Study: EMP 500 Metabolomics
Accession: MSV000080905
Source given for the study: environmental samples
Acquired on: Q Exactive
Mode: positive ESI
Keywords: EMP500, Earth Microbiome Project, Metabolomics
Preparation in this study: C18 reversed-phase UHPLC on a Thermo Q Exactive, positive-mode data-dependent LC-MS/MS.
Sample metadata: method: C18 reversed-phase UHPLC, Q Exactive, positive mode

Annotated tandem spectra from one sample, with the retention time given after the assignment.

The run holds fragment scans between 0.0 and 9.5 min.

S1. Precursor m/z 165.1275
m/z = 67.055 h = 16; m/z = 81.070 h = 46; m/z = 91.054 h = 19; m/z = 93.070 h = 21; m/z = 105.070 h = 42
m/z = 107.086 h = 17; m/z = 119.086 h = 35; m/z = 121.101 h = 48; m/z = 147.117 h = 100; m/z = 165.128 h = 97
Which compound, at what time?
Composition C11H17O+; not identified further. Class: Organooxygen compounds. tR 3.1 min.
Peak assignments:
67.055: C5H7+ loss of C6H10O
81.070: C6H9+ loss of C5H8O
91.054: C7H7+ loss of C4H10O
93.070: C7H9+ loss of C4H8O
105.070: C8H9+ loss of C3H8O
107.086: C8H11+ loss of C3H6O
119.086: C9H11+ loss of C2H6O
121.101: C9H13+ loss of C2H4O
147.117: C11H15+ loss of H2O
165.128: C11H17O+ precursor

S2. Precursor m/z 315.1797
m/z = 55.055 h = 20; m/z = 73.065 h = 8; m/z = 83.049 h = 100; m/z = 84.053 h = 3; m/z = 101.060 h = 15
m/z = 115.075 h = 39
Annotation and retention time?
Composition C16H27O6+; not identified further. This ion alone may not settle the call. tR 3.5 min.
Peak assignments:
55.055: C4H7+
73.065: C4H9O+
83.049: C5H7O+
101.060: C5H9O2+
115.075: C6H11O2+

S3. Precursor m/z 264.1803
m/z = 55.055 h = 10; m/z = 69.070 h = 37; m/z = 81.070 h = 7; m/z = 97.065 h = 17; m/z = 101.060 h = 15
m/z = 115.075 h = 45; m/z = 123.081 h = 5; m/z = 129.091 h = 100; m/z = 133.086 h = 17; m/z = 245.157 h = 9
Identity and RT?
Likely formula C12H22O5 ([M+NH4]+, ion C12H26NO5+). tR 3.1 min.
Peak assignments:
55.055: C4H7+
69.070: C5H9+
81.070: C6H9+
97.065: C6H9O+
101.060: C5H9O2+
115.075: C6H11O2+
123.081: C8H11O+
129.091: C7H13O2+
133.086: C6H13O3+

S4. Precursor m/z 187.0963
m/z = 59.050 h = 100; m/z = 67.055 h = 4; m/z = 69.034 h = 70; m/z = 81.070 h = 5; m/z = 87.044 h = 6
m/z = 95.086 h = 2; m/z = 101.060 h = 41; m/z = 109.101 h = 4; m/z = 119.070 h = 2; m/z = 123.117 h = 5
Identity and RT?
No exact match. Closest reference: Ethylene glycol diglycidyl ether, C(COCC1CO1)OCC1CO1 ([M+H]+ 175.0965), shifted by +12.0000 (+C). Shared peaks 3, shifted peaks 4. Formula C9H14O4, [M+H]+. The link is tentative. tR 2.7 min.
Peak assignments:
59.050: C3H7O+
67.055: C5H7+
69.034: C4H5O+
87.044: C4H7O2+
101.060: C5H9O2+ loss of C4H6O2
119.070: C5H11O3+ loss of C4H4O

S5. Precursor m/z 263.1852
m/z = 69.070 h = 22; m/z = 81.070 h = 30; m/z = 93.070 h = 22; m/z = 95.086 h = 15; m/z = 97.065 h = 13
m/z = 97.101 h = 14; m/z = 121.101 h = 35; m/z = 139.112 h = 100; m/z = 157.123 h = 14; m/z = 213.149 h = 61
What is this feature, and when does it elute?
Likely formula C13H26O5 ([M+H]+, ion C13H27O5+). tR 2.9 min.
Peak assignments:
69.070: C5H9+
81.070: C6H9+
93.070: C7H9+
95.086: C7H11+
97.065: C6H9O+
97.101: C7H13+
121.101: C9H13+
139.112: C9H15O+
157.123: C9H17O2+
213.149: C12H21O3+ loss of CH6O2

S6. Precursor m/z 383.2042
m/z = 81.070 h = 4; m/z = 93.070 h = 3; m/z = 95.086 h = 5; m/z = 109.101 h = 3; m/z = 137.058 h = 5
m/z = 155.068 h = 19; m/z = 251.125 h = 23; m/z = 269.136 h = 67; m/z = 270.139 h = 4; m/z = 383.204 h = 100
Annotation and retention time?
Likely formula C18H32O7 ([M+Na]+, ion C18H32NaO7+). tR 3.6 min.
Structure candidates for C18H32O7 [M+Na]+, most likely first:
CC1OC(OC2CCC(OC3CCC(O)OC3C)OC2C)CCC1O, p=0.05
Stagonosporaic acid B, CCC(C)C(O)C(=O)OC(C(=O)OC(C(=O)O)C(C)CC)C(C)CC, p=0.04
CCCC(O)CC(=O)OC(CCC)CC(=O)OC(CCC)CC(=O)O (in silico), p=0.04
something else, p=0.87
Peak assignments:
81.070: C6H9+
93.070: C7H9+
95.086: C7H11+
109.101: C8H13+
137.058: C6H10NaO2+
155.068: C6H12NaO3+
251.125: C12H20NaO4+
269.136: C12H22NaO5+
383.204: C18H32NaO7+ precursor

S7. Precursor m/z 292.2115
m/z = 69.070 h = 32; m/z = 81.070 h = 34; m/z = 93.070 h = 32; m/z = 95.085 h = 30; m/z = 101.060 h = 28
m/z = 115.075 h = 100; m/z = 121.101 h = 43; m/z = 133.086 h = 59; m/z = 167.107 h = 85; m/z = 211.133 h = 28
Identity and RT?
Likely formula C14H26O5 ([M+NH4]+, ion C14H30NO5+). tR 3.1 min.
Peak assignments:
69.070: C5H9+
81.070: C6H9+
93.070: C7H9+
95.085: C7H11+
101.060: C5H9O2+
115.075: C6H11O2+
121.101: C9H13+
133.086: C6H13O3+
211.133: C12H19O3+ loss of C2H11NO2

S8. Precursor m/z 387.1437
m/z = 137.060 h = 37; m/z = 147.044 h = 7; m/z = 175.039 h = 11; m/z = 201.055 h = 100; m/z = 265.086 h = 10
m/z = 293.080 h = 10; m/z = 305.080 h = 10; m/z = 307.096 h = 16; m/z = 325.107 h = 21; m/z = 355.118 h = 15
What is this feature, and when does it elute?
Composition C21H23O7+; not identified further. tR 2.7 min.
Structure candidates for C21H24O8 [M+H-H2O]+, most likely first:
COC(=O)C=Cc1ccc(OC(CO)C(O)c2ccc(O)c(OC)c2)c(OC)c1, p=0.30
something else, p=0.70
Peak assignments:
137.060: C8H9O2+
147.044: C9H7O2+
175.039: C10H7O3+
201.055: C12H9O3+
265.086: C17H13O3+
293.080: C18H13O4+ loss of C3H10O3
305.080: C19H13O4+ loss of C2H10O3
307.096: C19H15O4+ loss of C2H8O3
325.107: C19H17O5+ loss of C2H6O2
355.118: C20H19O6+ loss of CH4O

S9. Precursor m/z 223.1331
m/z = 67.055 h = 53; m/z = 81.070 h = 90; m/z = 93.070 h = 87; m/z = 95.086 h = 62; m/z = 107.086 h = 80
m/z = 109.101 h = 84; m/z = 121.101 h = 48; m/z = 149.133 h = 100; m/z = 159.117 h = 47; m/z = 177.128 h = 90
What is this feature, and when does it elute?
Level 3: related to the [M+H-H2O]+ ion of 5-(6-Methyl-6-hydroxyheptyl)furan-2(5H)-one, CC(C)(O)CCCCCC1C=CC(=O)O1, with +CO (+27.9949 Da). 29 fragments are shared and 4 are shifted. That gives C13H19O3+. The scaffold is a hypothesis. tR 3.1 min.
Peak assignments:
67.055: C5H7+
81.070: C6H9+
93.070: C7H9+
95.086: C7H11+
107.086: C8H11+
109.101: C8H13+
121.101: C9H13+
149.133: C11H17+ loss of C2H2O3
159.117: C12H15+ loss of CH2O2 + H2O
177.128: C12H17O+ loss of CH2O2

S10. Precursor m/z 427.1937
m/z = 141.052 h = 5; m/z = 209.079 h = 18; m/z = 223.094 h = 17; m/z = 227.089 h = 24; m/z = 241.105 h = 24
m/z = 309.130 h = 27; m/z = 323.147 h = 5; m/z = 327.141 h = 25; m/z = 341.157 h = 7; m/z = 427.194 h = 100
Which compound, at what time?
Likely formula C19H32O9 ([M+Na]+, ion C19H32NaO9+). tR 3.3 min.
Peak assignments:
141.052: C5H10NaO3+
209.079: C9H14NaO4+
223.094: C10H16NaO4+
227.089: C9H16NaO5+
241.105: C10H18NaO5+
309.130: C14H22NaO6+
323.147: C15H24NaO6+
327.141: C14H24NaO7+
341.157: C15H26NaO7+ loss of C4H6O2
427.194: C19H32NaO9+ precursor

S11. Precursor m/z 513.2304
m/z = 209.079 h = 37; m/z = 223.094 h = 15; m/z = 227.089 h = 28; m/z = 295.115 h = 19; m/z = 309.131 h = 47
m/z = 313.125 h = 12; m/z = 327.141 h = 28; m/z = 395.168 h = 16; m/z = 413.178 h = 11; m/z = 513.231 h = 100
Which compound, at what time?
Likely formula C23H38O11 ([M+Na]+, ion C23H38NaO11+). tR 3.6 min.
Peak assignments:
209.079: C9H14NaO4+
223.094: C10H16NaO4+
227.089: C9H16NaO5+
295.115: C13H20NaO6+
309.131: C14H22NaO6+
313.125: C13H22NaO7+
327.141: C14H24NaO7+
513.231: C23H38NaO11+ precursor

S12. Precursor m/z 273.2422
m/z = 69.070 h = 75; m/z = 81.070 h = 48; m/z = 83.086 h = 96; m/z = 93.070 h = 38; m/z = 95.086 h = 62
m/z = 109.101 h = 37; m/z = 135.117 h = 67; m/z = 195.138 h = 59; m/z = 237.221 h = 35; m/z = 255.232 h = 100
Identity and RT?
Likely formula C16H32O3 ([M+H]+, ion C16H33O3+). Class: Fatty Acyls. tR 3.4 min.
Peak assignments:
69.070: C5H9+
81.070: C6H9+
83.086: C6H11+
93.070: C7H9+
95.086: C7H11+
109.101: C8H13+
135.117: C10H15+
237.221: C16H29O+ loss of 2 H2O
255.232: C16H31O2+ loss of H2O

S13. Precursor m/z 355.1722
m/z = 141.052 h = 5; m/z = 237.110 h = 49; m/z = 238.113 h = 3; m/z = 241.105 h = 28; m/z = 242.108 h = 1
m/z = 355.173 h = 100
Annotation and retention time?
Likely formula C16H28O7 ([M+Na]+, ion C16H28NaO7+). tR 3.5 min.
Structure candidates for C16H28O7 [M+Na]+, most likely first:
COC(=O)C(OC(=O)C(OC(=O)C(O)C(C)C)C(C)C)C(C)C, p=0.09
CCCCC(O)C(=O)OC(=O)C(CCC)OC(=O)C(O)C(C)C, p=0.03
something else, p=0.88
Peak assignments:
141.052: C5H10NaO3+
237.110: C11H18NaO4+
241.105: C10H18NaO5+
355.173: C16H28NaO7+ precursor

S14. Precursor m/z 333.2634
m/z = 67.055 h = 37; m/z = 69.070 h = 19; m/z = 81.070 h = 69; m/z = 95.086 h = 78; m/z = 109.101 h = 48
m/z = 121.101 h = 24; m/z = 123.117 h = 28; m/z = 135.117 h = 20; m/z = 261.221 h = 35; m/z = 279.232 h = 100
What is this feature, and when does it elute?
Likely formula C18H36O5 ([M+H]+, ion C18H37O5+). Class: Fatty Acyls. tR 3.0 min.
Structure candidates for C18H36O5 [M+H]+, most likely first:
CCCCCC(O)C(O)CC(O)CCCCCCCCC(=O)O (in silico), p=0.05
9,10,13-trihydroxystearic acid, CCCCCC(O)CCC(O)C(O)CCCCCCCC(=O)O, p=0.04
9,12,13-trihydroxyoctadecanoic acid, CCCCCC(O)C(O)CCC(O)CCCCCCCC(=O)O (in silico), p=0.03
something else, p=0.88
Peak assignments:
67.055: C5H7+
69.070: C5H9+
81.070: C6H9+
95.086: C7H11+
109.101: C8H13+
121.101: C9H13+
123.117: C9H15+
135.117: C10H15+
261.221: C18H29O+ loss of H8O4
279.232: C18H31O2+ loss of 3 H2O

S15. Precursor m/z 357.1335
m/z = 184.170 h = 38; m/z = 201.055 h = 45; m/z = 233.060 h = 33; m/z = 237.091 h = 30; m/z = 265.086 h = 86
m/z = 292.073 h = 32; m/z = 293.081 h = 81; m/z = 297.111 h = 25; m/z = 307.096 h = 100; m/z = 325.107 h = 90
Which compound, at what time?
Likely formula C20H20O6 ([M+H]+, ion C20H21O6+). Class: Stilbenes. tR 3.1 min.
Peak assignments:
201.055: C12H9O3+
237.091: C16H13O2+
265.086: C17H13O3+ loss of C3H8O3
292.073: C18H12O4+•
293.081: C18H13O4+ loss of C2H8O2
297.111: C18H17O4+ loss of C2H4O2
307.096: C19H15O4+ loss of CH6O2
325.107: C19H17O5+ loss of CH4O

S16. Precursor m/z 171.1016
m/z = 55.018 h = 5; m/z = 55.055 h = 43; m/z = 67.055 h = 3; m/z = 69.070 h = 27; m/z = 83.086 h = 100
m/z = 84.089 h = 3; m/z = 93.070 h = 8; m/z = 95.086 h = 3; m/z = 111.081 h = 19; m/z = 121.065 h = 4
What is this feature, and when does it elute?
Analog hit: Suberic acid | O=C(O)CCCCCCC(=O)O | [M+H-H2O]+ | delta +14.0157 | +CH2. (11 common, 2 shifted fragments) That gives C9H15O3+. Probably one more CH2 (methylated form or homolog); the site is not known. tR 2.6 min.
Peak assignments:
55.018: C3H3O+
55.055: C4H7+
67.055: C5H7+
69.070: C5H9+
83.086: C6H11+ loss of C3H4O3
93.070: C7H9+ loss of C2H6O3
95.086: C7H11+ loss of C2H4O3
111.081: C7H11O+ loss of C2H4O2
121.065: C8H9O+ loss of CH6O2

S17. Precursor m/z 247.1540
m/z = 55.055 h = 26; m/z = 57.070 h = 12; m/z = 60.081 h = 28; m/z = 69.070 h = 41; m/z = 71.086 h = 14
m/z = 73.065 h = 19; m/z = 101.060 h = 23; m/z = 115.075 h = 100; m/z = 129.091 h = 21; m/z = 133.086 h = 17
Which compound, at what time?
Likely formula C12H22O5 ([M+H]+, ion C12H23O5+). tR 3.0 min.
Peak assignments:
55.055: C4H7+
57.070: C4H9+
69.070: C5H9+
71.086: C5H11+
73.065: C4H9O+
101.060: C5H9O2+
115.075: C6H11O2+
129.091: C7H13O2+
133.086: C6H13O3+

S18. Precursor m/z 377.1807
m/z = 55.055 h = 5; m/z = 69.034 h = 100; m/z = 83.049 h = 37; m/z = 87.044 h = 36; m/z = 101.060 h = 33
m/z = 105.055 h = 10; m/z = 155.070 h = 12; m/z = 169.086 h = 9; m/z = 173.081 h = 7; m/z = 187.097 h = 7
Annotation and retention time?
Likely formula C17H28O9 ([M+H]+, ion C17H29O9+). Class: Carboxylic acids and derivatives. tR 2.9 min.
Structure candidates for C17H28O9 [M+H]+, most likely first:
COC(=O)CC(C)OC(=O)CC(C)OC(=O)CC(C)OC(=O)CC(C)O (in silico), p=0.15
COC(C)CC(=O)OC(C)CC(=O)OC(C)CC(=O)OC(C)CC(=O)O (in silico), p=0.03
something else, p=0.82
Peak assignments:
55.055: C4H7+
69.034: C4H5O+
83.049: C5H7O+
87.044: C4H7O2+
101.060: C5H9O2+
105.055: C4H9O3+
155.070: C8H11O3+
169.086: C9H13O3+
173.081: C8H13O4+
187.097: C9H15O4+

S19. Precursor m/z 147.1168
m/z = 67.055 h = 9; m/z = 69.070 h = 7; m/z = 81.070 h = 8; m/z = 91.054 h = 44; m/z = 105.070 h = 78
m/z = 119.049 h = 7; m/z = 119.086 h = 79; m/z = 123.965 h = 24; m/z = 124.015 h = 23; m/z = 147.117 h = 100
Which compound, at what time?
Composition C11H15+; not identified further. tR 3.1 min.
Peak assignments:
67.055: C5H7+ loss of C6H8
69.070: C5H9+ loss of C6H6
81.070: C6H9+ loss of C5H6
91.054: C7H7+ loss of C4H8
105.070: C8H9+ loss of C3H6
119.086: C9H11+ loss of C2H4
147.117: C11H15+ precursor

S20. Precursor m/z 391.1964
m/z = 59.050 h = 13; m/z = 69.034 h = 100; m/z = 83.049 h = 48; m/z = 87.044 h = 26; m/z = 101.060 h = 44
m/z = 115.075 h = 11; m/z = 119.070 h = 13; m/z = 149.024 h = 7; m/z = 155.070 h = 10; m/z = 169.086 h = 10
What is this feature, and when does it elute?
Likely formula C18H30O9 ([M+H]+, ion C18H31O9+). Class: Carboxylic acids and derivatives. tR 3.3 min.
Peak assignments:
59.050: C3H7O+
69.034: C4H5O+
83.049: C5H7O+
87.044: C4H7O2+
101.060: C5H9O2+
115.075: C6H11O2+
119.070: C5H11O3+
149.024: C8H5O3+
155.070: C8H11O3+
169.086: C9H13O3+

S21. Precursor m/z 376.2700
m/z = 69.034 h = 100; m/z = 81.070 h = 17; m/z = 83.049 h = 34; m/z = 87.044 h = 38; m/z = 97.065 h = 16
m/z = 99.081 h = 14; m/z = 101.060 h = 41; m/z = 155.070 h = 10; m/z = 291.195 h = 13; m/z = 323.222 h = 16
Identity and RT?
Likely formula C19H34O6 ([M+NH4]+, ion C19H38NO6+). tR 2.9 min.
Peak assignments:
69.034: C4H5O+
81.070: C6H9+
83.049: C5H7O+
87.044: C4H7O2+
97.065: C6H9O+
99.081: C6H11O+
101.060: C5H9O2+
155.070: C8H11O3+
291.195: C18H27O3+ loss of CH11NO3
323.222: C19H31O4+ loss of 2 H2O + NH3

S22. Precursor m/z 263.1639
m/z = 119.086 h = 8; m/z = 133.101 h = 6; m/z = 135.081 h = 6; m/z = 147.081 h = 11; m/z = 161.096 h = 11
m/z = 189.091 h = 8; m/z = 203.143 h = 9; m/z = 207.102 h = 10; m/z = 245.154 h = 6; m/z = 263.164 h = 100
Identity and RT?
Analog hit: artemisinin | CC1CCC2C(C)C(=O)OC3OC4(C)CCC1C32OO4 | [M+H-H2O]+ | delta -1.9793 | +CH2 -O. (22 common, 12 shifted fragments) That gives C16H23O3+. The link is tentative. tR 3.1 min.
Peak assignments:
119.086: C9H11+
133.101: C10H13+
135.081: C9H11O+
147.081: C10H11O+
161.096: C11H13O+
189.091: C12H13O2+ loss of C4H10O
203.143: C14H19O+ loss of C2H4O2
207.102: C12H15O3+ loss of C4H8
245.154: C16H21O2+ loss of H2O
263.164: C16H23O3+ precursor

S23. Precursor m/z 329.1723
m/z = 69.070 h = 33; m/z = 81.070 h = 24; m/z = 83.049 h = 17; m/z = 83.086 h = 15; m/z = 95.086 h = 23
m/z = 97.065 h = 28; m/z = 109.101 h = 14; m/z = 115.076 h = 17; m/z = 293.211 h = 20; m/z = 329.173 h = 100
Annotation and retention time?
Composition C18H26NaO4+; not identified further. This ion alone may not settle the call. tR 3.3 min.
Peak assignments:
69.070: C5H9+
81.070: C6H9+
83.049: C5H7O+
83.086: C6H11+
95.086: C7H11+
97.065: C6H9O+
109.101: C8H13+
115.076: C6H11O2+
329.173: C18H26NaO4+ precursor

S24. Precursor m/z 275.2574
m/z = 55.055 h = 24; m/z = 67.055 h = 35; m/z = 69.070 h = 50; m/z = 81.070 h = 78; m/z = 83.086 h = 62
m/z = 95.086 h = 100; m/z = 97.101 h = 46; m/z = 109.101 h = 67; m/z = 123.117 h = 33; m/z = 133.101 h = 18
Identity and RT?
Likely formula C16H34O3 ([M+H]+, ion C16H35O3+). tR 3.3 min.
Peak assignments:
55.055: C4H7+
67.055: C5H7+
69.070: C5H9+
81.070: C6H9+
83.086: C6H11+
95.086: C7H11+
97.101: C7H13+
109.101: C8H13+
123.117: C9H15+

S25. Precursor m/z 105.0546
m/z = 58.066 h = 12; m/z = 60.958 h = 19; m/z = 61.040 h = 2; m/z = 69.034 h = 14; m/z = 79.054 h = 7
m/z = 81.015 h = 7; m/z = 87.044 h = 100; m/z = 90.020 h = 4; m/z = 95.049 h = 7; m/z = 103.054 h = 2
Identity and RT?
Likely formula C4H8O3 ([M+H]+, ion C4H9O3+). tR 2.4 min.
Structure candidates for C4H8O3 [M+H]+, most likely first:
4-Hydroxybutyric acid, O=C(O)CCCO, p=0.18
3-hydroxybutyric acid, CC(O)CC(=O)O, p=0.14
something else, p=0.68
Peak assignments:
69.034: C4H5O+ loss of 2 H2O
87.044: C4H7O2+ loss of H2O

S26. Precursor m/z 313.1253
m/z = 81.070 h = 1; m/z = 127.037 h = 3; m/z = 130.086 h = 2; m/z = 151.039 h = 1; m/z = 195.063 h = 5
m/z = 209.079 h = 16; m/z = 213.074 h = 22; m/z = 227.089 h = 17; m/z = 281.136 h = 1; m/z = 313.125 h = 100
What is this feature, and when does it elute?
Likely formula C13H22O7 ([M+Na]+, ion C13H22NaO7+). tR 2.5 min.
Structure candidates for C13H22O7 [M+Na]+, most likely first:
COC(=O)CC(C)OC(=O)CC(C)OC(=O)CC(C)O, p=0.13
something else, p=0.87
Peak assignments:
81.070: C6H9+
127.037: C4H8NaO3+
151.039: C8H7O3+
195.063: C8H12NaO4+
209.079: C9H14NaO4+
213.074: C8H14NaO5+
227.089: C9H16NaO5+ loss of C4H6O2
313.125: C13H22NaO7+ precursor

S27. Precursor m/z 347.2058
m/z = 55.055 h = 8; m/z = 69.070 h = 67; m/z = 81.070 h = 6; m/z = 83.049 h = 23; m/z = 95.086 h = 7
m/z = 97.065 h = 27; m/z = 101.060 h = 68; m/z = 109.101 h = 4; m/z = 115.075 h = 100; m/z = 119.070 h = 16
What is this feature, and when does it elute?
Likely formula C17H30O7 ([M+H]+, ion C17H31O7+). tR 3.4 min.
Peak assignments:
55.055: C4H7+
69.070: C5H9+
81.070: C6H9+
83.049: C5H7O+
95.086: C7H11+
97.065: C6H9O+
101.060: C5H9O2+
115.075: C6H11O2+
119.070: C5H11O3+
